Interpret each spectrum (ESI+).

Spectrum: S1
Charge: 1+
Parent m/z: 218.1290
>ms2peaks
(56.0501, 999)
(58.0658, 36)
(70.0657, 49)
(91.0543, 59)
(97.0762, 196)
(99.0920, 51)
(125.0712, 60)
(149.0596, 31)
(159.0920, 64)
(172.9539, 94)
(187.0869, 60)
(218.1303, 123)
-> [M+H]+ of C12H15N3O. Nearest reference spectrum Noramidopyrine, CNc1c(C)n(C)n(-c2ccccc2)c1=O; the fit is partial, so an isomer is as likely. Eluted at 4.4 min.
Peak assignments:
  56.0501: C3H6N+
  58.0658: C3H8N+
  70.0657: C4H8N+
  97.0762: C5H9N2+
  159.0920: C10H11N2+ (C2H5NO lost)
  218.1303: C12H16N3O+ (precursor)

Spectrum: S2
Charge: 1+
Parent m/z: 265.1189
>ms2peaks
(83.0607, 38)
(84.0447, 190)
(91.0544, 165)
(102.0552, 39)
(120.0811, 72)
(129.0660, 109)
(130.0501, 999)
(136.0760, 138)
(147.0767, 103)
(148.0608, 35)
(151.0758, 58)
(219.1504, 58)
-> Putatively Phenylacetylglutamine (C13H16N2O4, [M+H]+): NC(=O)CCC(NC(=O)Cc1ccccc1)C(=O)O. Eluted at 4.0 min.
Peak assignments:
  83.0607: C4H7N2+
  84.0447: C4H6NO+
  91.0544: C7H7+ benzyl/tropylium
  102.0552: C4H8NO2+
  129.0660: C5H9N2O2+
  130.0501: C5H8NO3+
  136.0760: C8H10NO+
  147.0767: C5H11N2O3+

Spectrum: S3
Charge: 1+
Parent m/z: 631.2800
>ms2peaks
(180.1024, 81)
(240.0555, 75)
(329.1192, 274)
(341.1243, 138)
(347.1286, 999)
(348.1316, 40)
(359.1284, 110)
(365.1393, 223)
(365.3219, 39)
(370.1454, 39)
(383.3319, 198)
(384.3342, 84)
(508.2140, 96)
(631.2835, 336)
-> No annotation. Eluted at 4.5 min.

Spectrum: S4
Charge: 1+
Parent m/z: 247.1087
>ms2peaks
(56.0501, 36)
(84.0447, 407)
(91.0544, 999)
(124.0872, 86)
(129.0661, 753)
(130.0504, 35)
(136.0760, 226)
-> Level 2: Antineoplaston A10 | C13H14N2O3 | [M+H]+ | O=C1CCC(NC(=O)Cc2ccccc2)C(=O)N1. Class: Organic acids and derivatives / Carboxylic acids and derivatives. Eluted at 4.2 min.
Peak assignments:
  56.0501: C3H6N+
  84.0447: C4H6NO+
  91.0544: C7H7+ benzyl/tropylium
  129.0661: C5H9N2O2+
  136.0760: C8H10NO+

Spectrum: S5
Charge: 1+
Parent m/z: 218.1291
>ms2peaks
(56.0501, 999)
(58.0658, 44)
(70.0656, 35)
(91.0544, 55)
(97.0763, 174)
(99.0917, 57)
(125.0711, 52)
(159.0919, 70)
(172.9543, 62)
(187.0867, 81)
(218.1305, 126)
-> C12H15N3O, [M+H]+: Noramidopyrine or an isomer (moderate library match). CNc1c(C)n(C)n(-c2ccccc2)c1=O. Class: Organoheterocyclic compounds > Azoles. Eluted at 4.8 min.
Peak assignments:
  56.0501: C3H6N+
  58.0658: C3H8N+
  70.0656: C4H8N+
  97.0763: C5H9N2+
  159.0919: C10H11N2+ (C2H5NO lost)
  218.1305: C12H16N3O+ (precursor)

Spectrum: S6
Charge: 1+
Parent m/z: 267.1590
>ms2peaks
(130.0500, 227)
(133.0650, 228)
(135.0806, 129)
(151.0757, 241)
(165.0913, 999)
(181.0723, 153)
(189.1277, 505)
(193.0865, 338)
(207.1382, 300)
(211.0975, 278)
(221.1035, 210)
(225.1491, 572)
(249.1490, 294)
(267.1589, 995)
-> The ion is C15H23O4+. Eluted at 4.2 min.
Peak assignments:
  133.0650: C9H9O+
  135.0806: C9H11O+
  151.0757: C9H11O2+
  165.0913: C10H13O2+
  189.1277: C13H17O+ (C2H6O3 lost)
  193.0865: C11H13O3+ (C4H10O lost)
  207.1382: C13H19O2+ (C2H4O2 lost)
  211.0975: C11H15O4+ (C4H8 lost)
  225.1491: C13H21O3+ (C2H2O lost)
  249.1490: C15H21O3+ (H2O lost)
  267.1589: C15H23O4+ (precursor)

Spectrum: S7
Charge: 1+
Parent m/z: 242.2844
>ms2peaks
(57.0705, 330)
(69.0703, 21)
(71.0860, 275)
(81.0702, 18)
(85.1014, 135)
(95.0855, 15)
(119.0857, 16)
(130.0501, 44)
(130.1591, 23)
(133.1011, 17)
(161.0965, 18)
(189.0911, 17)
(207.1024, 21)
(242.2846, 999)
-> The ion is C16H36N+. Class: Organonitrogen compounds. Eluted at 4.7 min.
Peak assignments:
  57.0705: C4H9+
  69.0703: C5H9+
  71.0860: C5H11+
  85.1014: C6H13+
  130.1591: C8H20N+
  242.2846: C16H36N+ (precursor)

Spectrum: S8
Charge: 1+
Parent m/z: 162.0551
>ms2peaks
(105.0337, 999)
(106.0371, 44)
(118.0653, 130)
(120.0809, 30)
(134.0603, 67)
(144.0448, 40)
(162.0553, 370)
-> The ion is C9H8NO2+. Eluted at 4.7 min.
Peak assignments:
  105.0337: C7H5O+ (C2H3NO lost)
  118.0653: C8H8N+ (CO2 lost)
  134.0603: C8H8NO+ (CO lost)
  144.0448: C9H6NO+ (H2O lost)
  162.0553: C9H8NO2+ (precursor)

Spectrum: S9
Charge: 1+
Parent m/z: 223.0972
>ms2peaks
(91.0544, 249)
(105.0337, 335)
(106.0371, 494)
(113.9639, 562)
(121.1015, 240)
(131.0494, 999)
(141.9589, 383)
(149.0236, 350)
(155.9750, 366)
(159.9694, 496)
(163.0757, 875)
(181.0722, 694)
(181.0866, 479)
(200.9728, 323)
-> The ion is C12H15O4+. Possibly formed in the source. Eluted at 4.6 min.
Peak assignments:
  91.0544: C7H7+
  105.0337: C7H5O+
  121.1015: C9H13+
  131.0494: C9H7O+ (C3H8O3 lost)
  149.0236: C8H5O3+ (C4H10O lost)
  163.0757: C10H11O2+ (C2H4O2 lost)
  181.0866: C10H13O3+ (C2H2O lost)

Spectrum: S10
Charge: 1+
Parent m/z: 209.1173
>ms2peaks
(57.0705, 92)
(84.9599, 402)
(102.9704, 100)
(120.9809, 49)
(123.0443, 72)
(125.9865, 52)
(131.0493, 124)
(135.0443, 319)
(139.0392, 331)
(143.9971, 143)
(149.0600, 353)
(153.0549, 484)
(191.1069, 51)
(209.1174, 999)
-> The ion is C12H17O3+. Eluted at 4.5 min.
Possible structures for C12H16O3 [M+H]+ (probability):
  1-(2,4-dihydroxyphenyl)-3-methylpentan-1-one, CCC(C)CC(=O)c1ccc(O)cc1O 10%
  1-(2,4-dihydroxyphenyl)-3,3-dimethylbutan-1-one, CC(C)(C)CC(=O)c1ccc(O)cc1O 3%
  not listed 87%
Peak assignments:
  57.0705: C4H9+
  123.0443: C7H7O2+ (C5H10O lost)
  131.0493: C9H7O+ (C3H10O2 lost)
  135.0443: C8H7O2+ (C4H10O lost)
  139.0392: C7H7O3+ (C5H10 lost)
  149.0600: C9H9O2+ (C3H8O lost)
  153.0549: C8H9O3+ (C4H8 lost)
  191.1069: C12H15O2+ (H2O lost)
  209.1174: C12H17O3+ (precursor)

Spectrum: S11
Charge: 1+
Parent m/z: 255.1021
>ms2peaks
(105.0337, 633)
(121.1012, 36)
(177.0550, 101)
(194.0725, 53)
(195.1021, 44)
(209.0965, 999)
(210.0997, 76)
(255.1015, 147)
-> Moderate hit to Ketoprofen, CC(C(=O)O)c1cccc(C(=O)c2ccccc2)c1; C16H14O3 as [M+H]+. The formula is firmer than the structure. Eluted at 4.5 min.
Peak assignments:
  105.0337: C7H5O+
  177.0550: C10H9O3+ (C6H6 lost)
  209.0965: C15H13O+ (CH2O2 lost)
  255.1015: C16H15O3+ (precursor)

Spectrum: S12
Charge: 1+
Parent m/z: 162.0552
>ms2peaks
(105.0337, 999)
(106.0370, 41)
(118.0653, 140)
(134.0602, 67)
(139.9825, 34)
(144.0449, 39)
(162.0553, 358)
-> The ion is C9H8NO2+. Eluted at 4.2 min.
Peak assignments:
  105.0337: C7H5O+ (C2H3NO lost)
  118.0653: C8H8N+ (CO2 lost)
  134.0602: C8H8NO+ (CO lost)
  162.0553: C9H8NO2+ (precursor)

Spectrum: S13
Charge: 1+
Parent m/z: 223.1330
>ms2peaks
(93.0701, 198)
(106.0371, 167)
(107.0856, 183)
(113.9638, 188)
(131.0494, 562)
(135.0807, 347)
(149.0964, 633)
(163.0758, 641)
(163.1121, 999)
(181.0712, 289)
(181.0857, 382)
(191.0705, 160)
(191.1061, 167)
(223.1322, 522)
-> The ion is C13H19O3+. Eluted at 4.0 min.
Possible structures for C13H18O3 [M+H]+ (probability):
  Methyl 3-epi-4,5-didehydrojasmonate, CCC=CCC1C(=O)C=CC1CC(=O)OC 12%
  COC(=O)CC1(C)C2=C(CCC2=O)CC1C 9%
  C=CC=CCC1C(=O)CCC1CC(=O)OC (in silico) 5%
  not listed 74%
Peak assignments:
  93.0701: C7H9+
  107.0856: C8H11+
  135.0807: C9H11O+ (C4H8O2 lost)
  149.0964: C10H13O+ (C3H6O2 lost)
  163.0758: C10H11O2+ (C3H8O lost)
  163.1121: C11H15O+ (C2H4O2 lost)
  181.0857: C10H13O3+ (C3H6 lost)
  191.1061: C12H15O2+ (CH4O lost)
  223.1322: C13H19O3+ (precursor)

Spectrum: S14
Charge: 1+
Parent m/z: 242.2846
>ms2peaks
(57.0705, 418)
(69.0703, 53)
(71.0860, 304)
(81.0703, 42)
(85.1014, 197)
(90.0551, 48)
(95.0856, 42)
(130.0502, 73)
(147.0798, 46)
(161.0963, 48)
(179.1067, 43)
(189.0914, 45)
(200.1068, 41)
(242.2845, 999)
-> The ion is C16H36N+. Eluted at 4.6 min.
Peak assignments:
  57.0705: C4H9+
  69.0703: C5H9+
  71.0860: C5H11+
  85.1014: C6H13+
  242.2845: C16H36N+ (precursor)

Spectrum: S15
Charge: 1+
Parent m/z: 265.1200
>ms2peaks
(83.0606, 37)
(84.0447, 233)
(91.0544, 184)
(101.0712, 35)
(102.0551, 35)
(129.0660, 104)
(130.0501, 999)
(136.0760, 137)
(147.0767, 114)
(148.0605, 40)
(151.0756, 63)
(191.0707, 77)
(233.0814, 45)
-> Neutral formula C13H16N2O4 ([M+H]+); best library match Phenylacetylglutamine, SMILES NC(=O)CCC(NC(=O)Cc1ccccc1)C(=O)O. Eluted at 4.4 min.
Peak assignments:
  83.0606: C4H7N2+
  84.0447: C4H6NO+
  91.0544: C7H7+ benzyl/tropylium
  101.0712: C4H9N2O+
  102.0551: C4H8NO2+
  129.0660: C5H9N2O2+
  130.0501: C5H8NO3+
  136.0760: C8H10NO+
  147.0767: C5H11N2O3+

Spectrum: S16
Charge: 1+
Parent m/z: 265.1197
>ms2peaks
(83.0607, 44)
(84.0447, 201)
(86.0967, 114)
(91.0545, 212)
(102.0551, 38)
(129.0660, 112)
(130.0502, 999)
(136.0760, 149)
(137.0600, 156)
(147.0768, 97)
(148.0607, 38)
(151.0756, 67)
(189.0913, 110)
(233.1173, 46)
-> Tentative: Phenylacetylglutamine (C13H16N2O4, [M+H]+), NC(=O)CCC(NC(=O)Cc1ccccc1)C(=O)O, or a close isomer. Eluted at 4.2 min.
Peak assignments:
  83.0607: C4H7N2+
  84.0447: C4H6NO+
  91.0545: C7H7+
  102.0551: C4H8NO2+
  129.0660: C5H9N2O2+
  130.0502: C5H8NO3+
  136.0760: C8H10NO+
  147.0768: C5H11N2O3+

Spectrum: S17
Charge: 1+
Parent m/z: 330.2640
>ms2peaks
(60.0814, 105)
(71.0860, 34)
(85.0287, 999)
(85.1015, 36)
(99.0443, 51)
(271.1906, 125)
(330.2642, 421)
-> acylcarnitine; CAR 11:0; C18H35NO4; [M+H]+. Eluted at 4.2 min.
Peak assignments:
  60.0814: C3H10N+
  85.0287: C4H5O2+
  99.0443: C5H7O2+
  271.1906: C15H27O4+ (C3H9N lost)
  330.2642: C18H36NO4+ (precursor)

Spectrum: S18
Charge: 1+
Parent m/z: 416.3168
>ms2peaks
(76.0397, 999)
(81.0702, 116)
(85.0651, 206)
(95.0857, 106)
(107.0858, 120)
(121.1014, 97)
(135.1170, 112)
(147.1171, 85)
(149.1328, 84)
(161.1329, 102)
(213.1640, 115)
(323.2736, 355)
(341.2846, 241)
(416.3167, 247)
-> The ion is C26H42NO3+. Class: Steroids and steroid derivatives. Eluted at 4.5 min.
Peak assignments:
  76.0397: C2H6NO2+
  81.0702: C6H9+
  85.0651: C5H9O+
  95.0857: C7H11+
  107.0858: C8H11+
  121.1014: C9H13+
  135.1170: C10H15+
  147.1171: C11H15+
  149.1328: C11H17+
  161.1329: C12H17+
  213.1640: C16H21+
  323.2736: C24H35+ (C2H7NO3 lost)
  341.2846: C24H37O+ (C2H5NO2 lost)
  416.3167: C26H42NO3+ (precursor)

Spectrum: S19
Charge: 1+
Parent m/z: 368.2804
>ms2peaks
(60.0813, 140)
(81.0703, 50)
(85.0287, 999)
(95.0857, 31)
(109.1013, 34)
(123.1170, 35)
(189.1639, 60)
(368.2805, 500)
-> Level 3: CAR 14:2 | C21H37NO4 | [M+H]+. Eluted at 4.7 min.
Peak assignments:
  60.0813: C3H10N+
  81.0703: C6H9+
  85.0287: C4H5O2+
  189.1639: C14H21+
  368.2805: C21H38NO4+ (precursor)

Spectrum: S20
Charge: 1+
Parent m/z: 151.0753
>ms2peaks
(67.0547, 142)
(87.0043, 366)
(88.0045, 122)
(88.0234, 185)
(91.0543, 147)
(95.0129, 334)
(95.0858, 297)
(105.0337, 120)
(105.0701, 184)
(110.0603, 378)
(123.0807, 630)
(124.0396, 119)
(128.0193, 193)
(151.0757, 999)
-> The ion is C9H11O2+. Possibly formed in the source. Eluted at 4.6 min.
Peak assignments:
  67.0547: C5H7+ (C4H4O2 lost)
  91.0543: C7H7+ (C2H4O2 lost)
  95.0129: C5H3O2+ (C4H8 lost)
  95.0858: C7H11+ (C2O2 lost)
  105.0337: C7H5O+ (C2H6O lost)
  105.0701: C8H9+ (CH2O2 lost)
  123.0807: C8H11O+ (CO lost)
  151.0757: C9H11O2+ (precursor)

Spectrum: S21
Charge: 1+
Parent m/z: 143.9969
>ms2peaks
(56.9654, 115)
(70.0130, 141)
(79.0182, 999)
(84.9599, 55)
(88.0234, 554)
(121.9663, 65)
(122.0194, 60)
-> No confident match or formula. Eluted at 4.4 min.

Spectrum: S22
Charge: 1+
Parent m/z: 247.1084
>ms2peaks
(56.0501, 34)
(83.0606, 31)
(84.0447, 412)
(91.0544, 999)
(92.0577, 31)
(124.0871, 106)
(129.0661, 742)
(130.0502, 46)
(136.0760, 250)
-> Neutral formula C13H14N2O3 ([M+H]+); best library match Antineoplaston A10, SMILES C1CC(NC(=O)Cc2ccccc2)C(=O)NC1=O. Compound class: Organic acids and derivatives / Carboxylic acids and derivatives. Eluted at 4.5 min.
Peak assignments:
  56.0501: C3H6N+
  83.0606: C4H7N2+
  84.0447: C4H6NO+
  91.0544: C7H7+ benzyl/tropylium
  129.0661: C5H9N2O2+
  136.0760: C8H10NO+

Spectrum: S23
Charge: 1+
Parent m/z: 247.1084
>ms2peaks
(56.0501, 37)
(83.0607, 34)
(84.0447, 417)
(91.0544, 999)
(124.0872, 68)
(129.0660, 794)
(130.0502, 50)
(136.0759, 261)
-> Level 2: Antineoplaston A10 | C13H14N2O3 | [M+H]+ | c1cccc(CC(=O)NC2CCC(=O)NC2=O)c1. Eluted at 4.0 min.
Peak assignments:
  56.0501: C3H6N+
  83.0607: C4H7N2+
  84.0447: C4H6NO+
  91.0544: C7H7+ benzyl/tropylium
  129.0660: C5H9N2O2+
  136.0759: C8H10NO+

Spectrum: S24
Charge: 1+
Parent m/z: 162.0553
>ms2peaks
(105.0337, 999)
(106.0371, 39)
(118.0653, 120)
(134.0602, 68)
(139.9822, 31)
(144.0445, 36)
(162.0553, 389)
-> The ion is C9H8NO2+. Eluted at 4.5 min.
Peak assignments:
  105.0337: C7H5O+ (C2H3NO lost)
  118.0653: C8H8N+ (CO2 lost)
  134.0602: C8H8NO+ (CO lost)
  162.0553: C9H8NO2+ (precursor)

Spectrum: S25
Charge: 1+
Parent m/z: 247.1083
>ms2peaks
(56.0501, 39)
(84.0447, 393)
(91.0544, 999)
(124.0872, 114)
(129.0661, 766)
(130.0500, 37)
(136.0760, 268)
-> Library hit: Antineoplaston A10; C13H14N2O3; [M+H]+; O=C1CCC(NC(=O)Cc2ccccc2)C(=O)N1. Eluted at 4.7 min.
Peak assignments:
  56.0501: C3H6N+
  84.0447: C4H6NO+
  91.0544: C7H7+ benzyl/tropylium
  129.0661: C5H9N2O2+
  136.0760: C8H10NO+

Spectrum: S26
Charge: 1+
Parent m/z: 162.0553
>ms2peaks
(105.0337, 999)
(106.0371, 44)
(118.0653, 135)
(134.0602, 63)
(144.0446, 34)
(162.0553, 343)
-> The ion is C9H8NO2+. Eluted at 4.4 min.
Peak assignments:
  105.0337: C7H5O+ (C2H3NO lost)
  118.0653: C8H8N+ (CO2 lost)
  134.0602: C8H8NO+ (CO lost)
  162.0553: C9H8NO2+ (precursor)

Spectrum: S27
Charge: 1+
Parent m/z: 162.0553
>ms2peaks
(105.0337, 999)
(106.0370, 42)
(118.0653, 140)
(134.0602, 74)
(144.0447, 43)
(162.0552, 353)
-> The ion is C9H8NO2+. Eluted at 4.0 min.
Possible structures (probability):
  2-phenyloxazol-5(4H)-one, O=C1CN=C(c2ccccc2)O1 as [M+H]+ 14%
  Hippuric acid, O=C(O)CNC(=O)c1ccccc1 as [M+H-H2O]+ 5%
  not listed 81%
Peak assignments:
  105.0337: C7H5O+ (C2H3NO lost)
  118.0653: C8H8N+ (CO2 lost)
  134.0602: C8H8NO+ (CO lost)
  144.0447: C9H6NO+ (H2O lost)
  162.0552: C9H8NO2+ (precursor)

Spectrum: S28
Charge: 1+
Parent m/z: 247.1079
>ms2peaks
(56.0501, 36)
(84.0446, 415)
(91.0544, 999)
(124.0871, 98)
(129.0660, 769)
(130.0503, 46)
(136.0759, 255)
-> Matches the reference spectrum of Antineoplaston A10. Formula C13H14N2O3, ion [M+H]+, structure O=C1CCC(NC(=O)Cc2ccccc2)C(=O)N1. Eluted at 4.4 min.
Peak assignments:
  56.0501: C3H6N+
  84.0446: C4H6NO+
  91.0544: C7H7+ benzyl/tropylium
  129.0660: C5H9N2O2+
  136.0759: C8H10NO+

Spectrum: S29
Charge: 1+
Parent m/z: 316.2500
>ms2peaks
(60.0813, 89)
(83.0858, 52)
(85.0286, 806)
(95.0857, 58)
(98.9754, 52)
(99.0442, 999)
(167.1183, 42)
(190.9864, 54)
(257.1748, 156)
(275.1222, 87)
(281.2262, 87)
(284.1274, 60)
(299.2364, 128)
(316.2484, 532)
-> [M+H]+ of CAR 10:0, C17H33NO4 (rule-based lipid annotation). Eluted at 4.0 min.
Peak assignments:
  60.0813: C3H10N+
  83.0858: C6H11+
  85.0286: C4H5O2+
  95.0857: C7H11+
  99.0442: C5H7O2+
  257.1748: C14H25O4+ (C3H9N lost)
  316.2484: C17H34NO4+ (precursor)

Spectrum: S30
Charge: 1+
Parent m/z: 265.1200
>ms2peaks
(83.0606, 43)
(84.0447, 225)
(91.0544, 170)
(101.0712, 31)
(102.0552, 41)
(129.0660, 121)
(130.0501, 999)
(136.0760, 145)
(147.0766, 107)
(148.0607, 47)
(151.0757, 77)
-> Level 2: Phenylacetylglutamine | C13H16N2O4 | [M+H]+ | OC(=O)C(CCC(N)=O)NC(=O)Cc1ccccc1. Eluted at 4.6 min.
Peak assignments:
  83.0606: C4H7N2+
  84.0447: C4H6NO+
  91.0544: C7H7+ benzyl/tropylium
  101.0712: C4H9N2O+
  102.0552: C4H8NO2+
  129.0660: C5H9N2O2+
  130.0501: C5H8NO3+
  136.0760: C8H10NO+
  147.0766: C5H11N2O3+

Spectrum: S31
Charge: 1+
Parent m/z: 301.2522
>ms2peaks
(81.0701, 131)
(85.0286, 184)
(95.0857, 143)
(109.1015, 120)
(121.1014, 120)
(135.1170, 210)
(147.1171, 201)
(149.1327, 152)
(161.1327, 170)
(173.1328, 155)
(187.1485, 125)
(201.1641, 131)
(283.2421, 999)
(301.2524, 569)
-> The ion is C21H33O+. Class: Steroids and steroid derivatives. Eluted at 4.6 min.
Peak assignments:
  81.0701: C6H9+
  95.0857: C7H11+
  109.1015: C8H13+
  121.1014: C9H13+
  135.1170: C10H15+
  147.1171: C11H15+
  149.1327: C11H17+
  161.1327: C12H17+
  173.1328: C13H17+
  187.1485: C14H19+
  201.1641: C15H21+
  283.2421: C21H31+ (H2O lost)
  301.2524: C21H33O+ (precursor)

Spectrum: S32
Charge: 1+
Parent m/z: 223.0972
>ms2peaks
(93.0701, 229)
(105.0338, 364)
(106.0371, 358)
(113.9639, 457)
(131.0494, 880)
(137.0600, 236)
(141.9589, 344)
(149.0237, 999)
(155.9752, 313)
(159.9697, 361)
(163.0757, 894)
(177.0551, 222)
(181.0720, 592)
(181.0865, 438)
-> The ion is C12H15O4+. Possibly formed in the source. Eluted at 4.4 min.
Peak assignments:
  93.0701: C7H9+
  105.0338: C7H5O+
  131.0494: C9H7O+ (C3H8O3 lost)
  137.0600: C8H9O2+ (C4H6O2 lost)
  149.0237: C8H5O3+ (C4H10O lost)
  163.0757: C10H11O2+ (C2H4O2 lost)
  177.0551: C10H9O3+ (C2H6O lost)
  181.0865: C10H13O3+ (C2H2O lost)

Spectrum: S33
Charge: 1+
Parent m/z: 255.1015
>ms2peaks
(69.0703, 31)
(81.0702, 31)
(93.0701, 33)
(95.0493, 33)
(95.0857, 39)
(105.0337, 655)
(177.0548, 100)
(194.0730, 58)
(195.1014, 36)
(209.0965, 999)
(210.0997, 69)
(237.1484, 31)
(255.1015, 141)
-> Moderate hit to Ketoprofen, CC(C(=O)O)c1cccc(C(=O)c2ccccc2)c1; C16H14O3 as [M+H]+. The formula is firmer than the structure. Eluted at 4.4 min.
Peak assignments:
  105.0337: C7H5O+
  177.0548: C10H9O3+ (C6H6 lost)
  209.0965: C15H13O+ (CH2O2 lost)
  255.1015: C16H15O3+ (precursor)

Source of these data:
Organism or sample type: Homo sapiens
Acquired on: Q Exactive
Sample: material: urine; method: C18 positive ESI, Q Exactive; extract: methanol; clinical group: healthy
Title: Amerindians UrbanizationGradient
Tags: feces, urine, skin, urban
Repository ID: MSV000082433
